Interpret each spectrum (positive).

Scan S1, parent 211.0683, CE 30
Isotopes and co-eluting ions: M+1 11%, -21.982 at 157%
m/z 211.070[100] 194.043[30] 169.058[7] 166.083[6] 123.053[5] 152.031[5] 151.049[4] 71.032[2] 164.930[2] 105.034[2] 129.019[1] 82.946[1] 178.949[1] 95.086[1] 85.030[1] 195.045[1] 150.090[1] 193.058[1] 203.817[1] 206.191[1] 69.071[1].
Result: Aceglutamide, CC(=O)NC(CCC(N)=O)C(=O)O; C7H12N2O4, [M+Na]+. No standard was run. Retention 1.6 min.
Candidates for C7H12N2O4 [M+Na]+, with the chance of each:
Aceglutamide, CC(=O)NC(CCC(N)=O)C(=O)O 0.90
none of these 0.10

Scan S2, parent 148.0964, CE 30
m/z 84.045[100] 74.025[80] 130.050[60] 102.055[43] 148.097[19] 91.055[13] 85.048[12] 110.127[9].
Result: Ion formula C6H14NO3+; adduct and structure open. Retention 1.6 min.

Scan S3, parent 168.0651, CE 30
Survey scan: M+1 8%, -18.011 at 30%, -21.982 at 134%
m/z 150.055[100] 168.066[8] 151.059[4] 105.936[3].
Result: Likely formula C8H9NO3 ([M+H]+, ion C8H10NO3+). Retention 1.6 min.
Candidates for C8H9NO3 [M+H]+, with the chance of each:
Pyridoxal, Cc1ncc(CO)c(C=O)c1O 0.28
2-amino-4-methoxybenzoic acid, COc1ccc(C(=O)O)c(N)c1 0.05
4-Methyl-3-hydroxyanthranilic acid, Cc1ccc(C(=O)O)c(N)c1O 0.04
2-Amino-3-methoxybenzoic acid, COc1cccc(C(=O)O)c1N 0.04
none of these 0.59

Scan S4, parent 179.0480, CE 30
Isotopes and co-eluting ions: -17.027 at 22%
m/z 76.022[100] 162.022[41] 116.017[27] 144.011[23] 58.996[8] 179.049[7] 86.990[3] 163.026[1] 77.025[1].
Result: Cys-gly, C5H10N2O3S, [M+H]+, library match (level 2). SMILES OC(=O)CN=C(O)C(N)CS. Retention 1.6 min.

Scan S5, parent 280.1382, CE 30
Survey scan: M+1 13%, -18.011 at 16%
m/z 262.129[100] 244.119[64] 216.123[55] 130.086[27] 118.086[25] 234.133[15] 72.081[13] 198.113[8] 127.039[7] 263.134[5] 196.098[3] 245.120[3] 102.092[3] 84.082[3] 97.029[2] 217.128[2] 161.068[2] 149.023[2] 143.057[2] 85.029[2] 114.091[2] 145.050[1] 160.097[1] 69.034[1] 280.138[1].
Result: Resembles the [M+H]+ spectrum of a known compound (CC(C)CC(NC(C=O)C(O)C(O)C(O)CO)C(=O)O, m/z 294.1547); the precursor differs by -CH2. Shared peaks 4, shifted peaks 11. Formula C11H21NO7, [M+H]+. The link is tentative. Retention 1.7 min.

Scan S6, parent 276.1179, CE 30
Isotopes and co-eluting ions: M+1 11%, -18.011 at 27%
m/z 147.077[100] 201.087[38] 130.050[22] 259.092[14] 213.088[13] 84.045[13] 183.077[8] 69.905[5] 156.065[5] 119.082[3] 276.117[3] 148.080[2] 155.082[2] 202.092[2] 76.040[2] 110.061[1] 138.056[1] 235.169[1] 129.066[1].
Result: Ion formula C10H18N3O6+; adduct and structure open. Retention 1.7 min.

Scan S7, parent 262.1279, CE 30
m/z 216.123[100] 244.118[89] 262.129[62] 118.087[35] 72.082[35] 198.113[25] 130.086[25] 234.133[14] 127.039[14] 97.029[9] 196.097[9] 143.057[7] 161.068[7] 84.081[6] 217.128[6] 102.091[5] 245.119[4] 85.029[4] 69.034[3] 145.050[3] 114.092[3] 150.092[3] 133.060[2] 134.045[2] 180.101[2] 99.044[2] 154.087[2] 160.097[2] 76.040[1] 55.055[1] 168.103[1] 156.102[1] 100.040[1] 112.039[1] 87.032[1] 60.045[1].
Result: Ion formula C11H20NO6+; adduct and structure open. Co-elutes with S5, which gives this ion as a fragment: possibly formed in the source. Retention 1.7 min.

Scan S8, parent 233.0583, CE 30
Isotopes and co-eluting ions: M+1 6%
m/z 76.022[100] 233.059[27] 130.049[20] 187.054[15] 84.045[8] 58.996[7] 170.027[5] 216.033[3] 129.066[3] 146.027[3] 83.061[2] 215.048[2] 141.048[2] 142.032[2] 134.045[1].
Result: Ion formula C8H13N2O4S+; adduct and structure open. Retention 1.7 min.

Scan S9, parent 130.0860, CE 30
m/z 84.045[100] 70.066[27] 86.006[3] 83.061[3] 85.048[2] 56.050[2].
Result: Ion formula C6H12NO2+; adduct and structure open. May be an in-source fragment. Retention 1.7 min.

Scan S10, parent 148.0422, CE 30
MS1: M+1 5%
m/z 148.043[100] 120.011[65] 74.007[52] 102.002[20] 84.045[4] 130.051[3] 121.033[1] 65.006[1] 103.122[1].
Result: Ion formula C5H10NO2S+; adduct and structure open. Retention 1.7 min.

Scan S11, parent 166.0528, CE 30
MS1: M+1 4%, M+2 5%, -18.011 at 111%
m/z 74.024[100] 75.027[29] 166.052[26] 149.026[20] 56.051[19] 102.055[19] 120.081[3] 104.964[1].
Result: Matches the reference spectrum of Methionine sulfoxide. Formula C5H11NO3S, ion [M+H]+, structure C(CS(C)=O)C(N)C(=O)O. Retention 1.7 min.

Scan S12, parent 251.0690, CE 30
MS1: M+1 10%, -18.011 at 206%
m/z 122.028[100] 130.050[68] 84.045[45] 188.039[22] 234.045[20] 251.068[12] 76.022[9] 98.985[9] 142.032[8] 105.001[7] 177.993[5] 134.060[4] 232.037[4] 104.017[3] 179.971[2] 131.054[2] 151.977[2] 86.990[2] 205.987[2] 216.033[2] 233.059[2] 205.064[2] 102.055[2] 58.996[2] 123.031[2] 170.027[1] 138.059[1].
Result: [M+H]+, C8H14N2O5S, NC(CCC(=O)NC(CS)C(=O)O)C(=O)O, gamma-Glutamylcysteine [level 2]. Retention 1.7 min.

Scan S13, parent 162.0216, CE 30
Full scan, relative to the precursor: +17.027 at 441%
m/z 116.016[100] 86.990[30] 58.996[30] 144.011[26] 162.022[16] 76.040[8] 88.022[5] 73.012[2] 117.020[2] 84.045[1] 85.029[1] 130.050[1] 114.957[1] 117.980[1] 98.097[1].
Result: Ion formula C5H8NO3S+; adduct and structure open. Retention 1.7 min.

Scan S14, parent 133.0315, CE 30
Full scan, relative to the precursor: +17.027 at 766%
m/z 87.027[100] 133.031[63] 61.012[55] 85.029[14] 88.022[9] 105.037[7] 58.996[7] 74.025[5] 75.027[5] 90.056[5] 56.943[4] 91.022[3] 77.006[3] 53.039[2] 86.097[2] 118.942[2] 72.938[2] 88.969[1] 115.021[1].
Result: Likely formula C5H8O2S ([M+H]+, ion C5H9O2S+). Retention 1.7 min.
Candidates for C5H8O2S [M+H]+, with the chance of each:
3-methylsulfanyloxolan-2-one, CSC1CCOC1=O 0.42
none of these 0.58

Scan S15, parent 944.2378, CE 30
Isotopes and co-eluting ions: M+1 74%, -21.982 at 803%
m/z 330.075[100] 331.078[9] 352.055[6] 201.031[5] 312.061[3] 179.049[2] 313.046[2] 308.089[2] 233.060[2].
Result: No confident match or formula. Retention 1.7 min.

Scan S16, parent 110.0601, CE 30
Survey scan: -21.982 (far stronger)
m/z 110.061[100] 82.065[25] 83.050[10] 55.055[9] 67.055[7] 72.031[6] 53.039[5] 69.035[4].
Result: Ion formula C6H8NO+; adduct and structure open. Retention 1.7 min.

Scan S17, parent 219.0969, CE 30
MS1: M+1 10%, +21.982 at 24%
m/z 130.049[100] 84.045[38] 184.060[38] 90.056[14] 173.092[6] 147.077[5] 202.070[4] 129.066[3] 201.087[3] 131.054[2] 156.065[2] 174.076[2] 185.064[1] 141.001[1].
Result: Likely formula C8H14N2O5 ([M+H]+, ion C8H15N2O5+). Retention 1.7 min.
Candidates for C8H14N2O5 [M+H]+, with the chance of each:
N-lactoylglutamine, CC(O)C(=O)NC(CCC(N)=O)C(=O)O 0.49
none of these 0.51

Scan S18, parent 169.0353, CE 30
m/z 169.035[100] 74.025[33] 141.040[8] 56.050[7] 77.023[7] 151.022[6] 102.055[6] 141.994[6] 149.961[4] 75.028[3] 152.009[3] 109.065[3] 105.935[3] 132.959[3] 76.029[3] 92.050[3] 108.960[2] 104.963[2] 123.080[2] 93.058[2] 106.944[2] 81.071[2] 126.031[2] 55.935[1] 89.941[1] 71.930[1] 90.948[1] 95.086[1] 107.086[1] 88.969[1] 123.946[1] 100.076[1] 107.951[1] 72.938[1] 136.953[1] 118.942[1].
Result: Likely formula C5H4N4O3 ([M+H]+, ion C5H5N4O3+). Retention 1.8 min.
Candidates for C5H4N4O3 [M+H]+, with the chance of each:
Uric acid, O=c1[nH]c(=O)c2[nH]c(O)nc2[nH]1 0.16
none of these 0.84

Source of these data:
Sample origin: Homo sapiens
MS platform: Agilent 6545 QTOF
Genotype: KDM2B knockdown (shKDM2B)
Extract: 80% methanol
Strain: MDA-MB-231
Material: breast cancer cells
This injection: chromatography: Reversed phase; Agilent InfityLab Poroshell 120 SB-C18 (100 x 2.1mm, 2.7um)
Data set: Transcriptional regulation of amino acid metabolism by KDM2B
